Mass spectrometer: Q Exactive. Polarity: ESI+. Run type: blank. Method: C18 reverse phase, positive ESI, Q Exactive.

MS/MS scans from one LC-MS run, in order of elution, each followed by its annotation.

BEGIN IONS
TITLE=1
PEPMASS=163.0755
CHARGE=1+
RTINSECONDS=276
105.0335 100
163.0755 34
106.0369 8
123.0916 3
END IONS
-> Ion formula C10H11O2+; adduct and structure open. Estimated probability 1.00.
Possible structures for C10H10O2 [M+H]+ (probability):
- Benzoylacetone, CC(=O)CC(=O)c1ccccc1: 0.41
- Allyl benzoate, C=CCOC(=O)c1ccccc1: 0.10
- other: 0.49
Peak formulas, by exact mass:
- m/z 163.0755 C10H11O2+ precursor
- m/z 105.0335 C7H5O+ (loss of C3H6O)

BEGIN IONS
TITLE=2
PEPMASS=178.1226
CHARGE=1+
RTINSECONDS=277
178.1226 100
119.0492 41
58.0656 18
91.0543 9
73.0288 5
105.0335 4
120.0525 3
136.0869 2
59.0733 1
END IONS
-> Ion formula C11H16NO+; adduct and structure open. Estimated probability 1.00.
Possible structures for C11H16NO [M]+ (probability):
- (3-formylphenyl)methyl-trimethylazanium, C[N+](C)(C)Cc1cccc(C=O)c1: 0.34
- (2-formylphenyl)methyl-trimethylazanium, C[N+](C)(C)Cc1ccccc1C=O: 0.27
- trimethyl(phenacyl)azanium, C[N+](C)(C)CC(=O)c1ccccc1: 0.16
- (4-formylphenyl)methyl-trimethylazanium, C[N+](C)(C)Cc1ccc(C=O)cc1: 0.04
- other: 0.19
Peak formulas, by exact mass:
- m/z 178.1226 C11H16NO+ precursor
- m/z 119.0492 C8H7O+ (loss of C3H9N)
- m/z 105.0335 C7H5O+ (loss of C4H11N)
- m/z 91.0543 C7H7+ (loss of C4H9NO)
- m/z 58.0656 C3H8N+ (loss of C8H8O)

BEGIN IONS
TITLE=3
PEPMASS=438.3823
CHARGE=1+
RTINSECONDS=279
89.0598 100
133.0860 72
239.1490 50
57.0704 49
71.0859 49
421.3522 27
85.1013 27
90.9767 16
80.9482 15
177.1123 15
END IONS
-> C23H52NO6+; most likely C23H48O6 as [M+NH4]+. No structure assigned. Class: Organooxygen compounds. Estimated probability 0.97.
Possible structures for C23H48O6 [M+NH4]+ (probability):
- 2-[2-[2-[2-(2-tridecoxyethoxy)ethoxy]ethoxy]ethoxy]ethanol, CCCCCCCCCCCCCOCCOCCOCCOCCOCCO: 0.30
- other: 0.70
Peak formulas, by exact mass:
- m/z 421.3522 C23H49O6+ (loss of NH3)
- m/z 239.1490 C10H23O6+ (loss of C13H29N)
- m/z 85.1013 C6H13+
- m/z 71.0859 C5H11+
- m/z 57.0704 C4H9+

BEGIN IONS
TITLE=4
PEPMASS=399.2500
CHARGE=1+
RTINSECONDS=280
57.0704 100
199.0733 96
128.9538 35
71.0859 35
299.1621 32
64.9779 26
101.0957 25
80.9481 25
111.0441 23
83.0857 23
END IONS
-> Best structure, with high confidence: Tri(butoxyethyl)phosphate, CCCCOCCOP(=O)(OCCOCCCC)OCCOCCCC (C18H39O7P, [M+H]+). Class: Organic phosphoric acids and derivatives. Estimated probability 0.95.
Possible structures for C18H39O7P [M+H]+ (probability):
- Tri(butoxyethyl)phosphate, CCCCOCCOP(=O)(OCCOCCCC)OCCOCCCC: 0.95
- other: 0.05
Peak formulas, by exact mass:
- m/z 299.1621 C12H28O6P+ (piece *OP(=O)(OCCOCCCC)OCCOCCCC)
- m/z 199.0733 C6H16O5P+
- m/z 111.0441 C6H7O2+
- m/z 101.0957 C6H13O+ (piece *CCOCCCC)
- m/z 83.0857 C6H11+
- m/z 71.0859 C5H11+
- m/z 57.0704 C4H9+ (piece *CCCC)

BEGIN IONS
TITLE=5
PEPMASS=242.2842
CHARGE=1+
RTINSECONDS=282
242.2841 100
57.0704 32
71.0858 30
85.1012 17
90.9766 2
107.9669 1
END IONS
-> Ion formula C16H36N+; adduct and structure open. Class: Organonitrogen compounds. Estimated probability 1.00.
Peak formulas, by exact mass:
- m/z 242.2841 C16H36N+ precursor
- m/z 85.1012 C6H13+ (loss of C10H23N)
- m/z 71.0858 C5H11+ (loss of C11H25N)
- m/z 57.0704 C4H9+ (loss of C12H27N)

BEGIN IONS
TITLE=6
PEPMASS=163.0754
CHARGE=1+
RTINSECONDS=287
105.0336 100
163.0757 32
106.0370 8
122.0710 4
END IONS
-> Ion formula C10H11O2+; adduct and structure open. Estimated probability 1.00.
Possible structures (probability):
- Allyl benzoate, C=CCOC(=O)c1ccccc1 as [M+H]+: 0.38
- Benzoylacetone, CC(=O)CC(=O)c1ccccc1 as [M+H]+: 0.11
- 3-hydroxypropyl benzoate, O=C(OCCCO)c1ccccc1 as [M+H-H2O]+: 0.06
- other: 0.45
Peak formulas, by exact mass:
- m/z 163.0757 C10H11O2+ precursor
- m/z 105.0336 C7H5O+ (loss of C3H6O)

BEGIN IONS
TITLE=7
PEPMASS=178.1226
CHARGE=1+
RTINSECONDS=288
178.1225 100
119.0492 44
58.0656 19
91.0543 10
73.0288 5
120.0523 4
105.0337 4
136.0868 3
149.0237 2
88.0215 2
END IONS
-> Ion formula C11H16NO+; adduct and structure open. Estimated probability 1.00.
Possible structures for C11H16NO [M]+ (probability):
- (3-formylphenyl)methyl-trimethylazanium, C[N+](C)(C)Cc1cccc(C=O)c1: 0.34
- (2-formylphenyl)methyl-trimethylazanium, C[N+](C)(C)Cc1ccccc1C=O: 0.27
- trimethyl(phenacyl)azanium, C[N+](C)(C)CC(=O)c1ccccc1: 0.16
- (4-formylphenyl)methyl-trimethylazanium, C[N+](C)(C)Cc1ccc(C=O)cc1: 0.04
- other: 0.19
Peak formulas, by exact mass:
- m/z 178.1225 C11H16NO+ precursor
- m/z 119.0492 C8H7O+ (loss of C3H9N)
- m/z 105.0337 C7H5O+ (loss of C4H11N)
- m/z 91.0543 C7H7+ (loss of C4H9NO)
- m/z 58.0656 C3H8N+ (loss of C8H8O)

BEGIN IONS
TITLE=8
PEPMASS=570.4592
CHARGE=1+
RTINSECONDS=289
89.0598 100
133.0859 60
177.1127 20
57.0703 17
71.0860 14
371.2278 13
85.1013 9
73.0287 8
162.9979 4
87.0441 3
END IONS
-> C29H64NO9+; most likely C29H60O9 as [M+NH4]+. No structure assigned. Class: Organooxygen compounds. Estimated probability 0.93.
Possible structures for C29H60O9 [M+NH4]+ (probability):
- CCCCCCCCCCCC(C)OCCOCCOCCOCCOCCOCCOCCOCCO: 0.26
- CCCCCCCCCCCCCOCCOCCOCCOCCOCCOCCOCCOCCO: 0.14
- CCCCCCCCCCC(CC)OCCOCCOCCOCCOCCOCCOCCOCCO (in silico): 0.04
- CCCCCCC(CCCCCC)OCCOCCOCCOCCOCCOCCOCCOCCO (in silico): 0.03
- other: 0.53
Peak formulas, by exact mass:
- m/z 371.2278 C16H35O9+ (loss of C13H29N)
- m/z 177.1127 C8H17O4+
- m/z 133.0859 C6H13O3+
- m/z 89.0598 C4H9O2+
- m/z 85.1013 C6H13+
- m/z 73.0287 C3H5O2+
- m/z 71.0860 C5H11+
- m/z 57.0703 C4H9+

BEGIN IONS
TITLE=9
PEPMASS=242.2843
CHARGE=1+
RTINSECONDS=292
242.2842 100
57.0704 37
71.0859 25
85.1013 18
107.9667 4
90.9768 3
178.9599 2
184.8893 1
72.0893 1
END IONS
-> Ion formula C16H36N+; adduct and structure open. Class: Organonitrogen compounds. Estimated probability 1.00.
Peak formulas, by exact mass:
- m/z 242.2842 C16H36N+ precursor
- m/z 85.1013 C6H13+ (loss of C10H23N)
- m/z 71.0859 C5H11+ (loss of C11H25N)
- m/z 57.0704 C4H9+ (loss of C12H27N)

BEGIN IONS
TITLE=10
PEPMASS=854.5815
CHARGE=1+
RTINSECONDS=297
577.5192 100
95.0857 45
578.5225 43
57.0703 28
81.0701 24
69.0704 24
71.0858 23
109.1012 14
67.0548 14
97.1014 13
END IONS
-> [M+NH4]+ of PI 34:1, C43H81O13P. Estimated probability 0.93.
Peak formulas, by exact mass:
- m/z 577.5192 C37H69O4+
- m/z 109.1012 C8H13+
- m/z 97.1014 C7H13+
- m/z 95.0857 C7H11+
- m/z 81.0701 C6H9+
- m/z 71.0858 C5H11+
- m/z 69.0704 C5H9+
- m/z 67.0548 C5H7+
- m/z 57.0703 C4H9+

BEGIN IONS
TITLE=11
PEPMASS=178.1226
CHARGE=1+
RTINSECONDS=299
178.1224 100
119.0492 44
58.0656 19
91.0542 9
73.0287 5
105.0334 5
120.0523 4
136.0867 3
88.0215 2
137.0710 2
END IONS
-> Ion formula C11H16NO+; adduct and structure open. Estimated probability 1.00.
Possible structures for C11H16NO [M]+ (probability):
- trimethyl(phenacyl)azanium, C[N+](C)(C)CC(=O)c1ccccc1: 0.40
- (2-formylphenyl)methyl-trimethylazanium, C[N+](C)(C)Cc1ccccc1C=O: 0.14
- (3-formylphenyl)methyl-trimethylazanium, C[N+](C)(C)Cc1cccc(C=O)c1: 0.10
- (4-formylphenyl)methyl-trimethylazanium, C[N+](C)(C)Cc1ccc(C=O)cc1: 0.03
- other: 0.33
Peak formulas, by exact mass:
- m/z 178.1224 C11H16NO+ precursor
- m/z 119.0492 C8H7O+ (loss of C3H9N)
- m/z 105.0334 C7H5O+ (loss of C4H11N)
- m/z 91.0542 C7H7+ (loss of C4H9NO)
- m/z 58.0656 C3H8N+ (loss of C8H8O)

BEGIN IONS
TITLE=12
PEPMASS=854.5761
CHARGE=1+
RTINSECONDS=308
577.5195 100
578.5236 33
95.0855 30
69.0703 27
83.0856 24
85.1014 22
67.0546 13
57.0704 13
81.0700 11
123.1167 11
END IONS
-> PI 34:1, C43H81O13P, [M+NH4]+; phosphatidylinositol by its class-specific fragments. Sum composition; the individual chains are not resolved.
Peak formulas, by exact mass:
- m/z 577.5195 C37H69O4+
- m/z 123.1167 C9H15+
- m/z 95.0855 C7H11+
- m/z 85.1014 C6H13+
- m/z 83.0856 C6H11+
- m/z 81.0700 C6H9+
- m/z 69.0703 C5H9+
- m/z 67.0546 C5H7+
- m/z 57.0704 C4H9+

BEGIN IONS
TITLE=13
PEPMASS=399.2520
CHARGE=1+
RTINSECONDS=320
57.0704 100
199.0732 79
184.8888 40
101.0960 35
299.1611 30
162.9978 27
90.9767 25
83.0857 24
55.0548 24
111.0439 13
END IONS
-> Best structure, with high confidence: Tri(butoxyethyl)phosphate, CCCCOCCOP(=O)(OCCOCCCC)OCCOCCCC (C18H39O7P, [M+H]+). Class: Organic phosphoric acids and derivatives. Estimated probability 0.91.
Possible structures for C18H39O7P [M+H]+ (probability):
- Tri(butoxyethyl)phosphate, CCCCOCCOP(=O)(OCCOCCCC)OCCOCCCC: 0.91
- other: 0.09
Peak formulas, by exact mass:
- m/z 299.1611 C12H28O6P+ (piece *OP(=O)(OCCOCCCC)OCCOCCCC)
- m/z 199.0732 C6H16O5P+
- m/z 111.0439 C6H7O2+
- m/z 101.0960 C6H13O+ (piece *CCOCCCC)
- m/z 83.0857 C6H11+
- m/z 57.0704 C4H9+ (piece *CCCC)
- m/z 55.0548 C4H7+

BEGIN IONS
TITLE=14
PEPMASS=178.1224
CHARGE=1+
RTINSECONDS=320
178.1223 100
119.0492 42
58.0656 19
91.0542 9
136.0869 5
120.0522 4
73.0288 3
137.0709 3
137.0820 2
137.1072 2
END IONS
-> Ion formula C11H16NO+; adduct and structure open. Estimated probability 1.00.
Possible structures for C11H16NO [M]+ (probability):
- (2-formylphenyl)methyl-trimethylazanium, C[N+](C)(C)Cc1ccccc1C=O: 0.08
- (3-formylphenyl)methyl-trimethylazanium, C[N+](C)(C)Cc1cccc(C=O)c1: 0.05
- other: 0.87
Peak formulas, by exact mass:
- m/z 178.1223 C11H16NO+ precursor
- m/z 119.0492 C8H7O+ (loss of C3H9N)
- m/z 91.0542 C7H7+ (loss of C4H9NO)
- m/z 58.0656 C3H8N+ (loss of C8H8O)

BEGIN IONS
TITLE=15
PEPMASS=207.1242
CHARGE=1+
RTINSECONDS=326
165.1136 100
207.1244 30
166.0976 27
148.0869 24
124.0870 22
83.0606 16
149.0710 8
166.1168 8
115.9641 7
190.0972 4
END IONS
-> Ion formula C10H15N4O+; adduct and structure open. Estimated probability 0.95.
Peak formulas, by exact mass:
- m/z 207.1244 C10H15N4O+ precursor
- m/z 190.0972 C10H12N3O+ (loss of NH3)
- m/z 166.0976 C8H12N3O+ (loss of C2H3N)
- m/z 165.1136 C8H13N4+ (loss of C2H2O)
- m/z 149.0710 C8H9N2O+ (loss of C2H6N2)
- m/z 148.0869 C8H10N3+ (loss of C2H5NO)
- m/z 124.0870 C6H10N3+ (loss of C4H5NO)
- m/z 83.0606 C4H7N2+ (loss of C6H8N2O)

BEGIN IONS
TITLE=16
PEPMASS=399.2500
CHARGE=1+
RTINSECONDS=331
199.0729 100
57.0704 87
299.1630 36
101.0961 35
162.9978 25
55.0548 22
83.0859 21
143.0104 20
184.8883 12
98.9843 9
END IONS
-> Best structure, with high confidence: Tri(butoxyethyl)phosphate, CCCCOCCOP(=O)(OCCOCCCC)OCCOCCCC (C18H39O7P, [M+H]+). Class: Organic phosphoric acids and derivatives. Estimated probability 0.95.
Possible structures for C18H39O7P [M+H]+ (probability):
- Tri(butoxyethyl)phosphate, CCCCOCCOP(=O)(OCCOCCCC)OCCOCCCC: 0.95
- other: 0.05
Peak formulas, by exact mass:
- m/z 299.1630 C12H28O6P+ (piece *OP(=O)(OCCOCCCC)OCCOCCCC)
- m/z 199.0729 C6H16O5P+
- m/z 143.0104 C2H8O5P+
- m/z 101.0961 C6H13O+ (piece *CCOCCCC)
- m/z 98.9843 H4O4P+
- m/z 83.0859 C6H11+
- m/z 57.0704 C4H9+ (piece *CCCC)
- m/z 55.0548 C4H7+

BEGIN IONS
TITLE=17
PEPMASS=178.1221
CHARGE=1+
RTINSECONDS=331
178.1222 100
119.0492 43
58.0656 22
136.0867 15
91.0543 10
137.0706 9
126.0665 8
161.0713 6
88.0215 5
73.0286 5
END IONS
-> Ion formula C11H16NO+; adduct and structure open. Estimated probability 1.00.
Possible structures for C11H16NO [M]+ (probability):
- (2-formylphenyl)methyl-trimethylazanium, C[N+](C)(C)Cc1ccccc1C=O: 0.08
- (3-formylphenyl)methyl-trimethylazanium, C[N+](C)(C)Cc1cccc(C=O)c1: 0.05
- other: 0.87
Peak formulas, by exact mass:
- m/z 178.1222 C11H16NO+ precursor
- m/z 119.0492 C8H7O+ (loss of C3H9N)
- m/z 91.0543 C7H7+ (loss of C4H9NO)
- m/z 58.0656 C3H8N+ (loss of C8H8O)

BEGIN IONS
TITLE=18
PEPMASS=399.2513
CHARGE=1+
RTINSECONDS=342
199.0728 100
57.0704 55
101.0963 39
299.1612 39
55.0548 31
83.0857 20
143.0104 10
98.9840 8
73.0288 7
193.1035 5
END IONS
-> Best structure, with high confidence: Tri(butoxyethyl)phosphate, CCCCOCCOP(=O)(OCCOCCCC)OCCOCCCC (C18H39O7P, [M+H]+). Class: Organic phosphoric acids and derivatives. Estimated probability 0.97.
Possible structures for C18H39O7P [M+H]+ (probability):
- Tri(butoxyethyl)phosphate, CCCCOCCOP(=O)(OCCOCCCC)OCCOCCCC: 0.97
- other: 0.03
Peak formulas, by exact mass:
- m/z 299.1612 C12H28O6P+ (piece *OP(=O)(OCCOCCCC)OCCOCCCC)
- m/z 199.0728 C6H16O5P+
- m/z 143.0104 C2H8O5P+
- m/z 101.0963 C6H13O+ (piece *CCOCCCC)
- m/z 98.9840 H4O4P+
- m/z 83.0857 C6H11+
- m/z 73.0288 C3H5O2+
- m/z 57.0704 C4H9+ (piece *CCCC)
- m/z 55.0548 C4H7+

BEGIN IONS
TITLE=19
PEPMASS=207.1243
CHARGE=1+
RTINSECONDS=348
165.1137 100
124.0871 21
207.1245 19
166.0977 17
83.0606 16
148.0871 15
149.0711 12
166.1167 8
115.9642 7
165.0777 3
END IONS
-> Ion formula C10H15N4O+; adduct and structure open. Estimated probability 0.95.
Peak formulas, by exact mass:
- m/z 207.1245 C10H15N4O+ precursor
- m/z 166.0977 C8H12N3O+ (loss of C2H3N)
- m/z 165.1137 C8H13N4+ (loss of C2H2O)
- m/z 149.0711 C8H9N2O+ (loss of C2H6N2)
- m/z 148.0871 C8H10N3+ (loss of C2H5NO)
- m/z 124.0871 C6H10N3+ (loss of C4H5NO)
- m/z 83.0606 C4H7N2+ (loss of C6H8N2O)

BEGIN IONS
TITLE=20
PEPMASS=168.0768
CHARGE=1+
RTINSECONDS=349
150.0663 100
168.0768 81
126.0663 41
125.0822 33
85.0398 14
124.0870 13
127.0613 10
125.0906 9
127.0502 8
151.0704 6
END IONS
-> C7H10N3O2+; most likely C7H9N3O2 as [M+H]+. No structure assigned. Estimated probability 0.95.
Possible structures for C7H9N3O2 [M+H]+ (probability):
- N-(6-methoxypyrimidin-4-yl)acetamide, COc1cc(NC(C)=O)ncn1: 0.06
- CC(=O)c1c(N)nc(C)[nH]c1=O (in silico): 0.04
- N-(2-methyl-6-oxo-1H-pyrimidin-4-yl)acetamide, CC(=O)Nc1cc(=O)[nH]c(C)n1 (in silico): 0.03
- other: 0.87
Peak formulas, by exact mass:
- m/z 168.0768 C7H10N3O2+ precursor
- m/z 150.0663 C7H8N3O+ (loss of H2O)
- m/z 127.0502 C5H7N2O2+ (loss of C2H3N)
- m/z 126.0663 C5H8N3O+ (loss of C2H2O)
- m/z 124.0870 C6H10N3+ (loss of CO2)
- m/z 85.0398 C3H5N2O+ (loss of C4H5NO)

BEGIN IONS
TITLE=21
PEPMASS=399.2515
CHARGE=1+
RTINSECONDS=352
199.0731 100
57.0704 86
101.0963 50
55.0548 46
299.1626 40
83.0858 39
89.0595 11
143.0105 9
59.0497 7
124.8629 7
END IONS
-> Ion formula C18H40O7P+; adduct and structure open. Class: Organic phosphoric acids and derivatives. Estimated probability 1.00.
Peak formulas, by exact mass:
- m/z 299.1626 C12H28O6P+ (loss of C6H12O)
- m/z 199.0731 C6H16O5P+
- m/z 143.0105 C2H8O5P+
- m/z 101.0963 C6H13O+
- m/z 89.0595 C4H9O2+
- m/z 83.0858 C6H11+
- m/z 59.0497 C3H7O+
- m/z 57.0704 C4H9+
- m/z 55.0548 C4H7+

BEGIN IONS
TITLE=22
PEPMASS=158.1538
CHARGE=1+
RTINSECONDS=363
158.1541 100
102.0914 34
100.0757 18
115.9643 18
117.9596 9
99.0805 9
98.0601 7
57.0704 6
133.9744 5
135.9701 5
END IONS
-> C9H20NO+; most likely C9H19NO as [M+H]+. No structure assigned. Estimated probability 0.93.
Peak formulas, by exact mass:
- m/z 158.1541 C9H20NO+ precursor
- m/z 102.0914 C5H12NO+ (loss of C4H8)
- m/z 100.0757 C5H10NO+ (loss of C4H10)
- m/z 99.0805 C6H11O+ (loss of C3H9N)
- m/z 57.0704 C4H9+ (loss of C5H11NO)

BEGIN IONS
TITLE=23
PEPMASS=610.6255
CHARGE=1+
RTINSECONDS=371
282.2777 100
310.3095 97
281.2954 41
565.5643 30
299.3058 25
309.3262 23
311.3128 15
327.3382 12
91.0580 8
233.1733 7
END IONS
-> Ion formula C38H80N3O2+; adduct and structure open. Another ion of the same compound would help confirm this. Estimated probability 0.92.
Peak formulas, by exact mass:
- m/z 565.5643 C36H73N2O2+ (loss of C2H7N)
- m/z 327.3382 C20H43N2O+
- m/z 310.3095 C20H40NO+
- m/z 309.3262 C20H41N2+
- m/z 299.3058 C18H39N2O+
- m/z 282.2777 C18H36NO+
- m/z 281.2954 C18H37N2+

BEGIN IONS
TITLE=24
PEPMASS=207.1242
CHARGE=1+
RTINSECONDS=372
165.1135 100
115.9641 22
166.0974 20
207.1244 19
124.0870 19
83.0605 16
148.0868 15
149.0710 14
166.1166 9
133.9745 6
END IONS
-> Ion formula C10H15N4O+; adduct and structure open. Estimated probability 0.95.
Peak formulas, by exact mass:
- m/z 207.1244 C10H15N4O+ precursor
- m/z 166.0974 C8H12N3O+ (loss of C2H3N)
- m/z 165.1135 C8H13N4+ (loss of C2H2O)
- m/z 149.0710 C8H9N2O+ (loss of C2H6N2)
- m/z 148.0868 C8H10N3+ (loss of C2H5NO)
- m/z 124.0870 C6H10N3+ (loss of C4H5NO)
- m/z 83.0605 C4H7N2+ (loss of C6H8N2O)

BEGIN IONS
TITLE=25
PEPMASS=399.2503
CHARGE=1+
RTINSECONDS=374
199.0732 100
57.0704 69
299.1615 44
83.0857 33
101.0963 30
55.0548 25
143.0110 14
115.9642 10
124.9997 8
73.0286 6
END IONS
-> Best structure, with high confidence: Tri(butoxyethyl)phosphate, CCCCOCCOP(=O)(OCCOCCCC)OCCOCCCC (C18H39O7P, [M+H]+). Class: Organic phosphoric acids and derivatives. Estimated probability 0.96.
Possible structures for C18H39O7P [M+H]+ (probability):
- Tri(butoxyethyl)phosphate, CCCCOCCOP(=O)(OCCOCCCC)OCCOCCCC: 0.96
- other: 0.04
Peak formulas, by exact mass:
- m/z 299.1615 C12H28O6P+ (piece *OP(=O)(OCCOCCCC)OCCOCCCC)
- m/z 199.0732 C6H16O5P+
- m/z 143.0110 C2H8O5P+
- m/z 124.9997 C2H6O4P+
- m/z 101.0963 C6H13O+ (piece *CCOCCCC)
- m/z 83.0857 C6H11+
- m/z 73.0286 C3H5O2+
- m/z 57.0704 C4H9+ (piece *CCCC)
- m/z 55.0548 C4H7+

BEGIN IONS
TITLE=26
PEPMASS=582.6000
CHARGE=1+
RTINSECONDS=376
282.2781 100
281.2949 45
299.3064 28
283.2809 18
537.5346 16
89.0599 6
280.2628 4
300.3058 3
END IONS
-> No annotation.

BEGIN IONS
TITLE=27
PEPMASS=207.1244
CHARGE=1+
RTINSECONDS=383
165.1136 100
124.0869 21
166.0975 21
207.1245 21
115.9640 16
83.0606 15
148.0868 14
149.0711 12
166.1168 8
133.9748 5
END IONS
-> Ion formula C10H15N4O+; adduct and structure open. Estimated probability 0.95.
Peak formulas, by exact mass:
- m/z 207.1245 C10H15N4O+ precursor
- m/z 166.0975 C8H12N3O+ (loss of C2H3N)
- m/z 165.1136 C8H13N4+ (loss of C2H2O)
- m/z 149.0711 C8H9N2O+ (loss of C2H6N2)
- m/z 148.0868 C8H10N3+ (loss of C2H5NO)
- m/z 124.0869 C6H10N3+ (loss of C4H5NO)
- m/z 83.0606 C4H7N2+ (loss of C6H8N2O)

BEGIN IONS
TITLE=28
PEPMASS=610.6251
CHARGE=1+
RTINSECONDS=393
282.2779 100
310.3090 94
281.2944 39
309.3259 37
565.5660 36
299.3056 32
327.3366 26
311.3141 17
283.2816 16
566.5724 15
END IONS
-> Ion formula C38H80N3O2+; adduct and structure open. Another ion of the same compound would help confirm this. Estimated probability 0.96.
Peak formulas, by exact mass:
- m/z 565.5660 C36H73N2O2+ (loss of C2H7N)
- m/z 327.3366 C20H43N2O+
- m/z 310.3090 C20H40NO+
- m/z 309.3259 C20H41N2+
- m/z 299.3056 C18H39N2O+
- m/z 282.2779 C18H36NO+
- m/z 281.2944 C18H37N2+

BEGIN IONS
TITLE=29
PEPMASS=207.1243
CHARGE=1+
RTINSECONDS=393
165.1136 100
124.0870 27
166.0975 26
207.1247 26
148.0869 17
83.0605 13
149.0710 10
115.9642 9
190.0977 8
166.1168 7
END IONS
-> Ion formula C10H15N4O+; adduct and structure open. Estimated probability 0.95.
Peak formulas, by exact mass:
- m/z 207.1247 C10H15N4O+ precursor
- m/z 190.0977 C10H12N3O+ (loss of NH3)
- m/z 166.0975 C8H12N3O+ (loss of C2H3N)
- m/z 165.1136 C8H13N4+ (loss of C2H2O)
- m/z 149.0710 C8H9N2O+ (loss of C2H6N2)
- m/z 148.0869 C8H10N3+ (loss of C2H5NO)
- m/z 124.0870 C6H10N3+ (loss of C4H5NO)
- m/z 83.0605 C4H7N2+ (loss of C6H8N2O)

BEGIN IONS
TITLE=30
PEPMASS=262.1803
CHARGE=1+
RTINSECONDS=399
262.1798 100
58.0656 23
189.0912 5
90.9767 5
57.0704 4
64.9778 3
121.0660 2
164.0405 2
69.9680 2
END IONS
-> Ion formula C16H24NO2+; adduct and structure open. Estimated probability 1.00.
Peak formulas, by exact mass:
- m/z 262.1798 C16H24NO2+ precursor
- m/z 189.0912 C12H13O2+ (loss of C4H11N)
- m/z 58.0656 C3H8N+
- m/z 57.0704 C4H9+
